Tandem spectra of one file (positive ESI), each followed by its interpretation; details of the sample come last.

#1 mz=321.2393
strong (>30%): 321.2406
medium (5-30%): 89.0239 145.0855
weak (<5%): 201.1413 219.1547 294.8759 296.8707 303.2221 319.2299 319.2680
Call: Composition C18H34NaO3+; not identified further. This ion alone may not settle the call. Elutes at 5.2 min.
Peak assignments: m/z 321.2406 C18H34NaO3+ precursor; m/z 145.0855 C7H13O3+; m/z 89.0239 C3H5O3+

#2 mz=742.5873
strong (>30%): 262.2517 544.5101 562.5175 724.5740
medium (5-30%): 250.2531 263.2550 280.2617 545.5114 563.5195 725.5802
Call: Likely formula C42H79NO9 ([M+H]+, ion C42H80NO9+). Class: Sphingolipids. Elutes at 7.5 min.
Peak assignments: m/z 725.5802 C42H79NO8+•; m/z 724.5740 C42H78NO8+; m/z 562.5175 C36H68NO3+; m/z 544.5101 C36H66NO2+; m/z 280.2617 C18H34NO+; m/z 262.2517 C18H32N+; m/z 250.2531 C17H32N+

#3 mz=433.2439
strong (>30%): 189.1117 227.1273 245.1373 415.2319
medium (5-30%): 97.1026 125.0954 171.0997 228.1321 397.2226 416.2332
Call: Tentative composition C21H37O9+. Elutes at 3.0 min.
Peak assignments: m/z 415.2319 C21H35O8+; m/z 397.2226 C21H33O7+; m/z 245.1373 C12H21O5+; m/z 227.1273 C12H19O4+; m/z 189.1117 C9H17O4+; m/z 125.0954 C8H13O+

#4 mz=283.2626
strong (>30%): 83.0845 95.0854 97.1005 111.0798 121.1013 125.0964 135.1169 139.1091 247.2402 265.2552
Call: Composition C18H35O2+; not identified further. Elutes at 5.0 min.
Peak assignments: m/z 247.2402 C18H31+; m/z 135.1169 C10H15+; m/z 125.0964 C8H13O+; m/z 121.1013 C9H13+; m/z 111.0798 C7H11O+; m/z 97.1005 C7H13+; m/z 95.0854 C7H11+; m/z 83.0845 C6H11+

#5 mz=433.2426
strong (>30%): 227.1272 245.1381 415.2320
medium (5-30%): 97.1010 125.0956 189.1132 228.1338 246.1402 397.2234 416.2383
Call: Tentative composition C21H37O9+. Elutes at 3.0 min.
Peak assignments: m/z 416.2383 C21H36O8+•; m/z 415.2320 C21H35O8+; m/z 397.2234 C21H33O7+; m/z 245.1381 C12H21O5+; m/z 227.1272 C12H19O4+; m/z 125.0956 C8H13O+; m/z 97.1010 C7H13+

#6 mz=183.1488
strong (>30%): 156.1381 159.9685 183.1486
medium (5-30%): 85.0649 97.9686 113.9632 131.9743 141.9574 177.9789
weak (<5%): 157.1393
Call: Likely formula C10H18N2O ([M+H]+, ion C10H19N2O+). Elutes at 1.2 min.
Peak assignments: m/z 183.1486 C10H19N2O+ precursor; m/z 156.1381 C9H18NO+; m/z 85.0649 C5H9O+

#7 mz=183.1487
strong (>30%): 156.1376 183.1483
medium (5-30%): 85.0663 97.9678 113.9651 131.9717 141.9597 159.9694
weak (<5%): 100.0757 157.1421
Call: Likely formula C10H18N2O ([M+H]+, ion C10H19N2O+). Elutes at 1.3 min.
Peak assignments: m/z 183.1483 C10H19N2O+ precursor; m/z 156.1376 C9H18NO+

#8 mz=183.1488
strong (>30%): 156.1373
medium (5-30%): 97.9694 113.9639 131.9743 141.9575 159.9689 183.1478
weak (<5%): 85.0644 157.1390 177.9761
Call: Likely formula C10H18N2O ([M+H]+, ion C10H19N2O+). Elutes at 1.3 min.
Peak assignments: m/z 183.1478 C10H19N2O+ precursor; m/z 156.1373 C9H18NO+

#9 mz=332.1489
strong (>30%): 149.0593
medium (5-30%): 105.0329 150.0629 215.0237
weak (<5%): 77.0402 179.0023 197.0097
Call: Best structure, with high confidence: Diethylene glycol dibenzoate, O=C(OCCOCCOC(=O)c1ccccc1)c1ccccc1 (C18H18O5, [M+NH4]+). Class: Benzene and substituted derivatives. Elutes at 4.0 min.
Peak assignments: m/z 149.0593 C9H9O2+ (*CCOC(=O)c1ccccc1); m/z 105.0329 C7H5O+ benzoyl
Possible structures for C18H18O5 [M+NH4]+ (probability): Diethylene glycol dibenzoate, O=C(OCCOCCOC(=O)c1ccccc1)c1ccccc1: 0.97; something else: 0.03

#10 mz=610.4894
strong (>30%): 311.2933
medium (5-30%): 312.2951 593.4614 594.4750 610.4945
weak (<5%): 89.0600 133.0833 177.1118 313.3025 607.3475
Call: Composition C32H68NO9+; not identified further. This ion alone may not settle the call. Elutes at 6.4 min.
Peak assignments: m/z 610.4945 C32H68NO9+ precursor; m/z 593.4614 C32H65O9+; m/z 311.2933 C20H39O2+

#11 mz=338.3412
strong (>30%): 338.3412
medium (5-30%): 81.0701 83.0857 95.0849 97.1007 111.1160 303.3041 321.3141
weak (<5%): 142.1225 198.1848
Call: Lipid FA 22:1 amide (C22H43NO, [M+H]+), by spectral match. The chain is known only by its carbons and double bonds. Class: fatty acid amide. Elutes at 7.4 min.
Peak assignments: m/z 338.3412 C22H44NO+ precursor; m/z 321.3141 C22H41O+; m/z 303.3041 C22H39+; m/z 198.1848 C12H24NO+; m/z 142.1225 C8H16NO+; m/z 111.1160 C8H15+; m/z 97.1007 C7H13+; m/z 95.0849 C7H11+; m/z 83.0857 C6H11+; m/z 81.0701 C6H9+

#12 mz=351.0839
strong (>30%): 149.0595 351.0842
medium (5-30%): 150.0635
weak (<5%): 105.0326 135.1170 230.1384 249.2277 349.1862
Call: Likely formula C18H16O6 ([M+Na]+, ion C18H16NaO6+). Class: Benzene and substituted derivatives. Elutes at 4.1 min.
Peak assignments: m/z 351.0842 C18H16NaO6+ precursor; m/z 149.0595 C9H9O2+

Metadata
Organism: Homo sapiens
Acquired on: maXis
Study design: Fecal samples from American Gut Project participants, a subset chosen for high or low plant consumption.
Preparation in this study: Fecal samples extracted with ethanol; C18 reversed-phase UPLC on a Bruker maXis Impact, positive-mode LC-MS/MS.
This injection: material: feces; extract: ethanol; method: C18 RP-UPLC, Bruker maXis Impact, positive mode
Title: AGP high/low plant consumption subset
